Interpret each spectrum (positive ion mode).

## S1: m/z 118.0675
51.023 16 C4H3+ (loss of C4H5N)
58.064 16
63.021 13
65.038 100 C5H5+ (loss of C3H3N)
66.042 9
67.030 9
89.038 19 C7H5+ (loss of CH3N)
90.048 19
91.053 63 C7H7+ (loss of HCN)
92.056 10
94.039 7
Interpretation: The ion is C8H8N+. Retention 1.5 min.

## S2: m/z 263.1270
55.020 23
55.053 100 C4H7+
60.045 49
67.053 71 C5H7+ (loss of C10H12O4)
69.069 61 C5H9+ (loss of C10H10O4)
77.039 34 C6H5+ (loss of C9H14O4)
79.054 33 C6H7+ (loss of C9H12O4)
81.069 44 C6H9+ (loss of C9H10O4)
91.053 35 C7H7+ (loss of C8H12O4)
93.066 18
94.022 40
105.068 29 C8H9+ (loss of C7H10O4)
107.035 35 C3H7O4+ (loss of C12H12)
107.084 26 C8H11+ (loss of C7H8O4)
109.098 28
117.068 18
122.095 37
160.115 30
Interpretation: The ion is C15H19O4+. Retention 1.9 min.

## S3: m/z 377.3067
55.055 39 C4H7+
67.055 22 C5H7+
69.070 19 C5H9+
81.070 85 C6H9+
82.072 16
91.056 23
93.070 60 C7H9+
95.086 100 C7H11+
105.071 20 C8H9+
107.086 60 C8H11+
109.102 46 C8H13+
119.085 30 C9H11+
121.102 57 C9H13+
123.117 32 C9H15+
133.101 33 C10H13+
135.119 24
149.129 16
189.161 14
Interpretation: The ion is C24H41O3+. Retention 3.4 min.

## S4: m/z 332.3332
57.069 6 C4H9+
58.065 71 C3H8N+
83.086 4
91.054 100 C7H7+
92.057 14
95.065 4
205.938 4
215.102 4
240.266 8
281.213 4
Interpretation: [M]+ of C23H42N: Benzyl-dimethyl-tetradecylammonium, CCCCCCCCCCCCCC[N+](C)(C)Cc1ccccc1, or an isomer much like it. Retention 3.8 min.
Candidates for C23H42N [M]+, with the chance of each: Benzyl-dimethyl-tetradecylammonium, CCCCCCCCCCCCCC[N+](C)(C)Cc1ccccc1, p=0.92; something else, p=0.08

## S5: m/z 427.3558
55.056 10 C4H7+
67.057 17
69.070 24 C5H9+
81.070 55 C6H9+
83.085 9 C6H11+
91.053 9 C7H7+
93.070 33 C7H9+
95.088 32
97.065 100 C6H9O+
105.070 33 C8H9+
106.073 20
109.065 71 C7H9O+
110.067 15
117.072 10
123.084 9
133.098 9
147.086 11
188.149 9
Interpretation: C29H47O2+; most likely C29H46O2 as [M+H]+. No structure assigned. Retention 4.7 min.
Candidates for C29H46O2 [M+H]+, with the chance of each: CCC(C=CC(C)C1CCC2C3CCC4=CC(=O)CCC4(C)C3CCC12C)C(C)CO, p=0.07; C=CC(O)(CCC(C)C1CCC2C3CCC4=CC(=O)CCC4(C)C3CCC12C)C(C)C, p=0.04; something else, p=0.89

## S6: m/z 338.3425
55.054 70 C4H7+
57.071 100 C4H9+
58.066 8 C3H8N+
67.055 17 C5H7+
69.069 73 C5H9+
70.073 29
71.086 46 C5H11+
74.059 9 C3H8NO+
79.053 19 C6H7+
81.070 15 C6H9+
83.049 10 C5H7O+
83.086 19 C6H11+
93.067 30
95.085 18 C7H11+
97.102 12 C7H13+
98.068 7
107.087 9
169.097 8
Interpretation: The ion is C22H44NO+. Retention 4.9 min.

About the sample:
Source given for the study: Marine sponges, algae and tunicates
Study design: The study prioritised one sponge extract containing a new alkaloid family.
Extract: n-BuOH partition of EtOH extract
Material: marine sponge n-BuOH extract
Method: UPLC-QTOF MS/MS, Agilent 6545
Title: Marine Specimens Lab
